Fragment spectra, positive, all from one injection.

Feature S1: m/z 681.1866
very strong, >70%: 347.060 [C13H15O11+] | strong, 30-70%: 361.040 [C13H13O12+] 365.071 [C13H17O12+] 369.030 [C11H13O14+] | medium, 10-30%: 335.061 [C12H15O11+] | weak, <10%: 104.115 118.065 136.905 161.823 242.998 [C5H7O11+] 277.019 313.019 317.051 [C12H13O10+] 327.071 [C14H15O9+] 339.070 [C15H15O9+] 345.113 [C22H17O4+] 346.062 383.083 [C13H19O13+] 592.460
-> Formula only (level 4): C27H36O20, [M+H]+. Observed at 2.3 min.

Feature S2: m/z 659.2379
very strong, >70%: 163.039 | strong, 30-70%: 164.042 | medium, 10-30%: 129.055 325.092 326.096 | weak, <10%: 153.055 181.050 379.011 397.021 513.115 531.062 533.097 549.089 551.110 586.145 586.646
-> Not annotated. Observed at 4.0 min.

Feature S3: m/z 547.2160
very strong, >70%: 385.162 [C20H26NaO6+] 547.215 [precursor] | weak, <10%: 82.920 155.954 270.931 333.664
-> Ion formula C26H36NaO11+; adduct and structure open. Observed at 4.1 min.

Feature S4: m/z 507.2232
very strong, >70%: 299.164 [C19H23O3+] 327.159 [C20H23O4+] 345.170 [C20H25O5+] | medium, 10-30%: 257.117 [C16H17O3+] 271.133 [C17H19O3+] | weak, <10%: 85.029 163.039 [C9H7O3+] 219.101 229.086 231.102 [C14H15O3+] 267.102 271.169 [C18H23O2+] 281.154 [C19H21O2+] 285.112 285.149 297.148 309.148 [C20H21O3+] 317.174 345.100
-> Ion formula C26H35O10+; adduct and structure open. Observed at 4.1 min.

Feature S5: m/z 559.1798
very strong, >70%: 397.126 [C20H22NaO7+] | strong, 30-70%: 559.180 [precursor] | medium, 10-30%: 202.060 [C10H11NaO3+•] | weak, <10%: 70.912 77.927 81.970 147.953 217.047 [C10H10NaO4+] 506.223
-> Likely formula C26H32O12 ([M+Na]+, ion C26H32NaO12+). Observed at 4.3 min.
Candidates for C26H32O12 [M+Na]+, with the chance of each: 0.11 COc1cc(C=CCO)ccc1OC(CO)C(=O)c1ccc(OC2OC(CO)C(O)C(O)C2O)c(OC)c1 (in silico) | 0.89 other

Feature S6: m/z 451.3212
very strong, >70%: 451.321 [precursor] | strong, 30-70%: 175.148 [C13H19+] 187.148 [C14H19+] 199.148 [C15H19+] 201.164 [C15H21+] 205.158 [C14H21O+] 259.169 [C17H23O2+] 405.315 [C29H41O+ (loss of CH2O2)] | medium, 10-30%: 95.086 [C7H11+] 107.086 [C8H11+] 109.102 [C8H13+] 119.086 [C9H11+] 121.102 [C9H13+] 133.102 [C10H13+] 135.117 [C10H15+] 145.102 147.118 [C11H15+] 151.113 [C10H15O+] 159.117 163.149 [C12H19+] 173.133 [C13H17+] 189.164 [C14H21+] 193.159 203.181 [C15H23+] 213.163 [C16H21+] 217.159 [C15H21O+] 421.312 433.310
-> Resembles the [M+H-H2O]+ spectrum of Betulonic acid (C=C(C)C1CCC2(C(=O)O)CCC3(C)C(CCC4C5(C)CCC(=O)C(C)(C)C5CCC43C)C12, m/z 437.3414); the precursor differs by +O -H2. That gives C30H43O3+. The link is tentative. Observed at 4.6 min.

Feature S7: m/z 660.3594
very strong, >70%: 165.091 [C10H13O2+] 205.122 [C13H17O2+] | strong, 30-70%: 301.217 [C20H29O2+] 319.227 [C20H31O3+] | medium, 10-30%: 85.029 [C4H5O2+] 191.107 [C12H15O2+] 219.138 [C14H19O2+] | weak, <10%: 97.102 [C7H13+] 120.110 145.049 [C6H9O4+] 149.133 163.060 167.143 217.122 [C14H17O2+] 259.168 [C17H23O2+] 312.339 434.476 478.819
-> Likely formula C32H50O13 ([M+NH4]+, ion C32H54NO13+). Class: Prenol lipids. Observed at 4.7 min.

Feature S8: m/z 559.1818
very strong, >70%: 311.128 [C19H19O4+] | strong, 30-70%: 353.138 [C21H21O5+] | medium, 10-30%: 85.029 [C4H5O2+] 105.019 [C3H5O4+] 109.029 [C6H5O2+] 127.039 [C6H7O3+] 137.060 [C8H9O2+] 151.076 [C9H11O2+] 159.029 [C6H7O5+] 161.059 [C10H9O2+] 175.075 [C11H11O2+] 199.076 [C13H11O2+] 279.102 [C18H15O3+] 303.102 [C20H15O3+] 309.112 [C19H17O4+] 321.113 [C20H17O4+] 323.128 [C20H19O4+] 335.129 [C21H19O4+] 401.140 [C25H21O5+] | weak, <10%: 97.029 [C5H5O2+] 145.050 [C6H9O4+] 163.075 [C10H11O2+] 187.075 [C12H11O2+] 229.086 [C14H13O3+] 251.108 [C17H15O2+] 311.162 420.817 541.170 [C28H29O11+ (loss of H2O)]
-> Ion formula C28H31O12+; adduct and structure open. Observed at 4.7 min.

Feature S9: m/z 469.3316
very strong, >70%: 201.164 [C15H21+] 469.333 [precursor] | strong, 30-70%: 185.133 [C14H17+] 187.148 [C14H19+] 189.164 [C14H21+] 203.143 [C14H19O+] 219.175 [C15H23O+] 249.148 405.317 [C29H41O+ (loss of CH2O2 + H2O)] 423.326 [C29H43O2+ (loss of CH2O2)] 451.321 [C30H43O3+ (loss of H2O)] | medium, 10-30%: 95.086 [C7H11+] 107.086 [C8H11+] 109.102 [C8H13+] 119.086 [C9H11+] 121.101 [C9H13+] 133.101 [C10H13+] 151.112 159.117 [C12H15+] 161.133 [C12H17+] 175.149 [C13H19+] 191.143 199.149 [C15H19+] 205.159 [C14H21O+] 213.165 [C16H21+] 215.179 [C16H23+] 217.159 [C15H21O+] 407.330
-> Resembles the [M+H]+ spectrum of Hederagenin (CC1(C)CCC2(C(=O)O)CCC3(C)C(=CCC4C5(C)CCC(O)C(C)(CO)C5CCC43C)C2C1, m/z 473.3625); the precursor differs by -H4. Formula C30H44O4, [M+H]+. The scaffold is a hypothesis. Observed at 4.7 min.

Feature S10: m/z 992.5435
very strong, >70%: 145.050 [C6H9O4+] | strong, 30-70%: 85.029 [C4H5O2+] 127.039 [C6H7O3+] 163.060 [C6H11O5+] | medium, 10-30%: 97.029 [C5H5O2+] 325.112 [C12H21O10+] 407.330 [C29H43O+] 453.334 | weak, <10%: 91.040 125.096 [C8H13O+] 187.148 201.164 [C15H21+] 203.180 205.159 [C14H21O+] 263.200 271.081 289.091 [C12H17O8+] 341.247 389.324 435.325 [C30H43O2+] 537.760 747.439 [C34H67O17+] 930.677
-> Likely formula C48H78O20 ([M+NH4]+, ion C48H82NO20+). Class: Prenol lipids. Observed at 4.8 min.

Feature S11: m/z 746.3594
very strong, >70%: 165.091 [C10H13O2+] 301.216 [C20H29O2+] | strong, 30-70%: 105.019 [C3H5O4+] 127.039 [C6H7O3+] 205.123 [C13H17O2+] 319.227 [C20H31O3+] | medium, 10-30%: 85.029 [C4H5O2+] 109.029 [C6H5O2+] 145.050 [C6H9O4+] 191.107 [C12H15O2+] 219.138 [C14H19O2+] 231.050 [C9H11O7+] | weak, <10%: 69.034 [C4H5O+] 82.915 87.009 97.029 [C5H5O2+] 97.102 [C7H13+] 159.029 [C6H7O5+] 167.143 [C11H19O+] 213.039 217.122 [C14H17O2+] 259.170 [C17H23O2+] 333.661 393.930 393.981 552.637 670.402 732.407
-> Likely formula C35H52O16 ([M+NH4]+, ion C35H56NO16+). Class: Prenol lipids. Observed at 5.0 min.

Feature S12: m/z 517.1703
very strong, >70%: 337.107 [C20H17O5+] | strong, 30-70%: 137.060 [C8H9O2+] 325.108 [C19H17O5+] | medium, 10-30%: 201.055 [C12H9O3+] 305.081 [C19H13O4+] 355.119 [C20H19O6+] | weak, <10%: 69.034 [C4H5O+] 127.039 [C6H7O3+] 161.060 [C10H9O2+] 162.067 175.039 213.055 231.065 277.086 [C18H13O3+] 293.082 [C18H13O4+] 295.096 297.111 307.097 [C19H15O4+] 309.111 319.096 322.084 343.119 349.107 481.146 517.174 [precursor]
-> Ion formula C26H29O11+; adduct and structure open. Class: 2-arylbenzofuran flavonoids. Observed at 5.0 min.

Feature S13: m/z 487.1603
very strong, >70%: 325.107 [C19H17O5+] | strong, 30-70%: 307.096 [C19H15O4+] | medium, 10-30%: 201.055 [C12H9O3+] 265.085 [C17H13O3+] 293.082 [C18H13O4+] | weak, <10%: 53.930 69.034 [C4H5O+] 82.915 82.920 96.862 127.039 [C6H7O3+] 137.059 [C8H9O2+] 163.039 [C9H7O3+] 178.956 202.926 230.815 333.653 334.727 376.370 397.675
-> Ion formula C25H27O10+; adduct and structure open. Observed at 5.0 min.

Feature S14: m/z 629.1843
very strong, >70%: 629.184 [precursor] | strong, 30-70%: 585.195 [C28H34NaO12+ (loss of CO2)] | medium, 10-30%: 543.183 [C26H32NaO11+ (loss of C3H2O3)] | weak, <10%: 163.039 [C9H7O3+] 169.093 190.049 227.052 [C8H12NaO6+] 271.043 [C9H12NaO8+] 289.051 311.129 [C19H19O4+] 381.126 525.176 567.189
-> Likely formula C29H34O14 ([M+Na]+, ion C29H34NaO14+). Observed at 5.0 min.

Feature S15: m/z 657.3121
very strong, >70%: 315.196 [C20H27O3+] | strong, 30-70%: 85.029 [C4H5O2+] | medium, 10-30%: 127.039 [C6H7O3+] 145.050 [C6H9O4+] 219.102 [C13H15O3+] 333.206 [C20H29O4+] | weak, <10%: 69.034 91.039 95.086 97.029 [C5H5O2+] 109.029 109.102 [C8H13+] 163.060 165.091 [C10H13O2+] 205.086 205.122 255.138 [C17H19O2+] 273.149 [C17H21O3+] 287.202 [C19H27O2+] 297.185 [C20H25O2+] 477.249 [C26H37O8+] 495.258
-> Ion formula C32H49O14+; adduct and structure open. Class: Prenol lipids. Observed at 5.1 min.

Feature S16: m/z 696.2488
very strong, >70%: 147.044 [C9H7O2+] 395.096 [C18H19O10+] | medium, 10-30%: 127.039 [C6H7O3+] 165.055 [C9H9O3+] | weak, <10%: 64.037 90.960 177.054 [C10H9O3+] 179.920 402.274 420.828 582.251
-> Likely formula C32H38O16 ([M+NH4]+, ion C32H42NO16+). Class: Cinnamic acids and derivatives. Observed at 5.1 min.

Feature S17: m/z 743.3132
very strong, >70%: 315.196 [C20H27O3+] | strong, 30-70%: 127.039 [C6H7O3+] 333.206 [C20H29O4+] | medium, 10-30%: 85.029 [C4H5O2+] 105.019 [C3H5O4+] 109.029 [C6H5O2+] 145.050 [C6H9O4+] 231.050 [C9H11O7+] | weak, <10%: 69.034 [C4H5O+] 81.034 87.008 97.029 [C5H5O2+] 99.045 109.102 [C8H13+] 147.029 159.029 [C6H7O5+] 165.091 189.040 213.039 219.102 [C13H15O3+] 249.060 255.138 273.149 [C17H21O3+] 287.201 [C19H27O2+] 297.184 [C20H25O2+] 563.249 [C29H39O11+] 581.266
-> Likely formula C35H50O17 ([M+H]+, ion C35H51O17+). Observed at 5.3 min.

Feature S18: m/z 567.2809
very strong, >70%: 165.091 [C10H13O2+] | strong, 30-70%: 127.039 [C6H7O3+] 191.107 [C12H15O2+] 205.122 [C13H17O2+] 301.216 [C20H29O2+] | medium, 10-30%: 85.029 [C4H5O2+] 97.029 [C5H5O2+] 105.019 [C3H5O4+] 145.050 [C6H9O4+] 159.029 [C6H7O5+] 207.102 [C12H15O3+] 219.138 [C14H19O2+] | weak, <10%: 69.034 [C4H5O+] 87.008 [C3H3O3+] 97.102 [C7H13+] 99.044 [C5H7O2+] 109.029 [C6H5O2+] 163.076 [C10H11O2+] 167.143 [C11H19O+] 189.091 [C12H13O2+] 217.123 [C14H17O2+] 231.050 [C9H11O7+] 231.101 [C14H15O3+] 259.170 [C17H23O2+] 273.113 [C16H17O4+] 289.216 [C19H29O2+] 319.225 413.144 [C19H25O10+]
-> Likely formula C29H42O11 ([M+H]+, ion C29H43O11+). Class: Prenol lipids. Observed at 5.5 min.

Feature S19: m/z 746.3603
very strong, >70%: 165.091 [C10H13O2+] 301.217 [C20H29O2+] | strong, 30-70%: 85.029 [C4H5O2+] 105.019 [C3H5O4+] 127.039 [C6H7O3+] 191.107 [C12H15O2+] 205.122 [C13H17O2+] 319.227 [C20H31O3+] | medium, 10-30%: 97.029 [C5H5O2+] 109.029 [C6H5O2+] 145.050 [C6H9O4+] 159.029 [C6H7O5+] 219.138 [C14H19O2+] 231.051 [C9H11O7+] | weak, <10%: 69.034 [C4H5O+] 87.008 [C3H3O3+] 97.102 [C7H13+] 99.045 [C5H7O2+] 123.117 213.040 [C9H9O6+] 217.122 [C14H17O2+] 231.102 249.061 [C9H13O8+] 259.170 [C17H23O2+] 395.132 413.144 [C19H25O10+] 531.257 549.275
-> Likely formula C35H52O16 ([M+NH4]+, ion C35H56NO16+). Class: Prenol lipids. Observed at 5.5 min.

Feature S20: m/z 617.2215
very strong, >70%: 599.211 [C29H36NaO12+ (loss of H2O)] | strong, 30-70%: 555.221 [C28H36NaO10+ (loss of CH2O3)] | medium, 10-30%: 351.157 [C20H24NaO4+] 369.169 617.223 [precursor] | weak, <10%: 108.966 136.875 148.848 331.893 333.670 336.134 396.113 407.447 420.886 513.204 540.199 543.524 584.189
-> Likely formula C29H38O13 ([M+Na]+, ion C29H38NaO13+). Observed at 5.5 min.

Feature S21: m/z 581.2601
very strong, >70%: 315.196 [C20H27O3+] | medium, 10-30%: 85.029 [C4H5O2+] 127.039 [C6H7O3+] 219.102 [C13H15O3+] 333.206 [C20H29O4+] 563.250 [C29H39O11+ (loss of H2O)] | weak, <10%: 69.034 81.034 97.029 99.044 105.019 [C3H5O4+] 109.029 [C6H5O2+] 109.102 [C8H13+] 145.050 [C6H9O4+] 159.029 [C6H7O5+] 165.091 [C10H13O2+] 205.086 231.050 [C9H11O7+] 255.138 [C17H19O2+] 273.149 [C17H21O3+] 287.201 [C19H27O2+] 297.185 [C20H25O2+] 333.736 581.259 [precursor]
-> Likely formula C29H40O12 ([M+H]+, ion C29H41O12+). Observed at 5.9 min.

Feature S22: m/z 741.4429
very strong, >70%: 421.347 [C30H45O+] | strong, 30-70%: 439.357 [C30H47O2+] | medium, 10-30%: 85.029 [C4H5O2+] 95.086 [C7H11+] 97.029 [C5H5O2+] 105.019 [C3H5O4+] 107.086 [C8H11+] 109.101 [C8H13+] 121.101 [C9H13+] 123.117 [C9H15+] 125.096 [C8H13O+] 127.039 [C6H7O3+] 135.117 [C10H15+] 145.049 [C6H9O4+] 149.133 [C11H17+] 189.164 [C14H21+] 193.159 [C13H21O+] 201.163 [C15H21+] 203.180 [C15H23+] 215.180 [C16H23+] 231.049 [C9H11O7+] 403.335 [C30H43+] | weak, <10%: 161.132 [C12H17+] 173.133 [C13H17+] 175.148 [C13H19+] 187.149 [C14H19+] 457.370 [C30H49O3+] 669.400 [C39H57O9+ (loss of H8O4)]
-> Likely formula C39H64O13 ([M+H]+, ion C39H65O13+). Observed at 6.7 min.

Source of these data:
Organism or sample type: Harpagophytum procumbens
Acquired on: Orbitrap Fusion
Material: leaf
Setting: botanical garden, adult live plants
Dataset: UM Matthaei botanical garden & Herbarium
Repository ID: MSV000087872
